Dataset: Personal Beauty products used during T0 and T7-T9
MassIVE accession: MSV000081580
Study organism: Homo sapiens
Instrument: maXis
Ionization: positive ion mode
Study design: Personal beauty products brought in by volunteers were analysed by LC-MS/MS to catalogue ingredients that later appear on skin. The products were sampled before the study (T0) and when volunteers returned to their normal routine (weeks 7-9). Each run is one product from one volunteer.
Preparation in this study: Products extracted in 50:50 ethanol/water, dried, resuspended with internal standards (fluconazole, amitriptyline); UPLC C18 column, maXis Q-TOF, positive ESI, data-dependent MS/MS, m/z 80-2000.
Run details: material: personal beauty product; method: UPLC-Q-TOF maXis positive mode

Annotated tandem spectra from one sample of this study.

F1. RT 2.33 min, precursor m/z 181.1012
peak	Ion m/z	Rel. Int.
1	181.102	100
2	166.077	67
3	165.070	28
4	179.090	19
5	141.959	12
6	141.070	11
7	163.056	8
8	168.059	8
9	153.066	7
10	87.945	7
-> Ion formula C14H13+; adduct and structure open.
Peak formulas, by exact mass: 181.102 = precursor; 165.070 = C13H9+; 141.070 = C11H9+

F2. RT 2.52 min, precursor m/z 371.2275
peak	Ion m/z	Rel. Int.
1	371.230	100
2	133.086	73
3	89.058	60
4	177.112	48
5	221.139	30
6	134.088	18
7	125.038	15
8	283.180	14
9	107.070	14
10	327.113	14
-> Ion formula C16H35O9+; adduct and structure open. May be an in-source fragment.
Peak formulas, by exact mass: 371.230 = precursor; 221.139 = C10H21O5+; 177.112 = C8H17O4+; 133.086 = C6H13O3+; 107.070 = C4H11O3+; 89.058 = C4H9O2+

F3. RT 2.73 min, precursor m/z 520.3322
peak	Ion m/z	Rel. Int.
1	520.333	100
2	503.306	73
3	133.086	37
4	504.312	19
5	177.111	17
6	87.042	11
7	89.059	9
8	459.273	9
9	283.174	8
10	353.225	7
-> undecaethylene glycol, OCCOCCOCCOCCOCCOCCOCCOCCOCCOCCOCCO; C22H46O12, [M+NH4]+. No standard was run. Likely class: Organooxygen compounds.
Peak formulas, by exact mass: 520.333 = precursor; 503.306 = C22H47O12+; 283.174 = C12H27O7+ (piece *OCCOCCOCCOCCOCCOCCO); 177.111 = C8H17O4+ (piece *CCOCCOCCOCCO); 133.086 = C6H13O3+ (piece *CCOCCOCCO); 89.059 = C4H9O2+ (piece *CCOCCO)
Structure candidates for C22H46O12 [M+NH4]+, most likely first: undecaethylene glycol, OCCOCCOCCOCCOCCOCCOCCOCCOCCOCCOCCO, p=1.00; something else, p=0.00

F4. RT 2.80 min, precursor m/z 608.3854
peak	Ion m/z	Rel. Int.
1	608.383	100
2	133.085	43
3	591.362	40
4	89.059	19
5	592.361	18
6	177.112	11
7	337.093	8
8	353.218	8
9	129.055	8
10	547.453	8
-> HO-PEG13-OH, OCCOCCOCCOCCOCCOCCOCCOCCOCCOCCOCCOCCOCCO; C26H54O14, [M+NH4]+. No standard was run.
Peak formulas, by exact mass: 608.383 = precursor; 591.362 = C26H55O14+; 177.112 = C8H17O4+ (piece *CCOCCOCCOCCO); 133.085 = C6H13O3+ (piece *CCOCCOCCO); 129.055 = C6H9O3+; 89.059 = C4H9O2+ (piece *CCOCCO)
Structure candidates for C26H54O14 [M+NH4]+, most likely first: HO-PEG13-OH, OCCOCCOCCOCCOCCOCCOCCOCCOCCOCCOCCOCCOCCO, p=1.00; something else, p=0.00

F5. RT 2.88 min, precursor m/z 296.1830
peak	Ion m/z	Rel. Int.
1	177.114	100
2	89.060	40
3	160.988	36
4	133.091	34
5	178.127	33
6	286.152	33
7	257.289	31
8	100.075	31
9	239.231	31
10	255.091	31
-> No confident match or formula.

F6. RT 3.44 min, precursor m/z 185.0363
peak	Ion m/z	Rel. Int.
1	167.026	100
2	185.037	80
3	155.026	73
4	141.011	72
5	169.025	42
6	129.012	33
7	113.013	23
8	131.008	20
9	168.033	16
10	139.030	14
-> Ion C9H10ClO2+, likely [M+H]+ of C9H9ClO2; structure open.
Peak formulas, by exact mass: 185.037 = precursor; 167.026 = C9H8ClO+; 155.026 = C8H8ClO+; 141.011 = C7H6ClO+; 139.030 = C8H8Cl+
Structure candidates, most likely first: chlorphenesin, OCC(O)COc1ccc(Cl)cc1 as [M+H-H2O]+, p=0.11; (5-chloro-2,3-dihydro-1-benzofuran-2-yl)methanol, OCC1Cc2cc(Cl)ccc2O1 as [M+H]+, p=0.05; something else, p=0.84

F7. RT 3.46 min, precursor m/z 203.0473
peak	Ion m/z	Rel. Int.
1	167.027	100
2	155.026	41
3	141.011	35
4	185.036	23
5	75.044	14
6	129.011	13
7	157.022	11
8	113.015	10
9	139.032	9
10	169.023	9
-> Ion C9H12ClO3+, likely [M+H]+ of C9H11ClO3; structure open.
Peak formulas, by exact mass: 185.036 = C9H10ClO2+; 167.027 = C9H8ClO+; 155.026 = C8H8ClO+; 141.011 = C7H6ClO+; 139.032 = C8H8Cl+; 129.011 = C6H6ClO+; 113.015 = C6H6Cl+; 75.044 = C3H7O2+
Structure candidates for C9H11ClO3 [M+H]+, most likely first: chlorphenesin, OCC(O)COc1ccc(Cl)cc1, p=0.38; 3-(2-chlorophenoxy)propane-1,2-diol, OCC(O)COc1ccccc1Cl, p=0.10; something else, p=0.52

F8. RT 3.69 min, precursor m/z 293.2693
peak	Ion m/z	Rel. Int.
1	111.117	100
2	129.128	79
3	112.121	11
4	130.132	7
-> Ion formula C16H37O4+; adduct and structure open.
Peak formulas, by exact mass: 129.128 = C8H17O+; 111.117 = C8H15+

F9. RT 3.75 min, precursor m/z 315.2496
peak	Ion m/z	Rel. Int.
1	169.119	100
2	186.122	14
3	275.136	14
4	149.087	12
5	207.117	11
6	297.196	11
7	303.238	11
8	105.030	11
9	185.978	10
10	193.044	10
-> Ion formula C16H36NaO4+; adduct and structure open. Another ion of the same compound would help confirm this.
Peak formulas, by exact mass: 169.119 = C8H18NaO2+

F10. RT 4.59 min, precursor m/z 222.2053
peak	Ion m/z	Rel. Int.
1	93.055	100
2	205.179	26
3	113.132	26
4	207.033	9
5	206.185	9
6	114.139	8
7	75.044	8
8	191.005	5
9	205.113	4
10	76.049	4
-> Ion C11H28NO3+, likely [M+NH4]+ of C11H24O3; structure open.
Peak formulas, by exact mass: 205.179 = C11H25O3+; 113.132 = C8H17+; 93.055 = C3H9O3+; 75.044 = C3H7O2+

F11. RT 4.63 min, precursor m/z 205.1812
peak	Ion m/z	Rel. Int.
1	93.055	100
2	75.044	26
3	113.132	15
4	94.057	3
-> Ion C11H25O3+, likely [M+H]+ of C11H24O3; structure open.
Peak formulas, by exact mass: 113.132 = C8H17+; 93.055 = C3H9O3+; 75.044 = C3H7O2+

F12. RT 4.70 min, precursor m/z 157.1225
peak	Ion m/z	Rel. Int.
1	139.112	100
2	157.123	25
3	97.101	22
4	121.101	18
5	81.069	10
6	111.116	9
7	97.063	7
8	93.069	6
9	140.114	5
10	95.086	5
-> Ion formula C9H17O2+; adduct and structure open.
Peak formulas, by exact mass: 157.123 = precursor; 139.112 = C9H15O+; 121.101 = C9H13+; 111.116 = C8H15+; 97.101 = C7H13+; 97.063 = C6H9O+; 95.086 = C7H11+; 93.069 = C7H9+; 81.069 = C6H9+
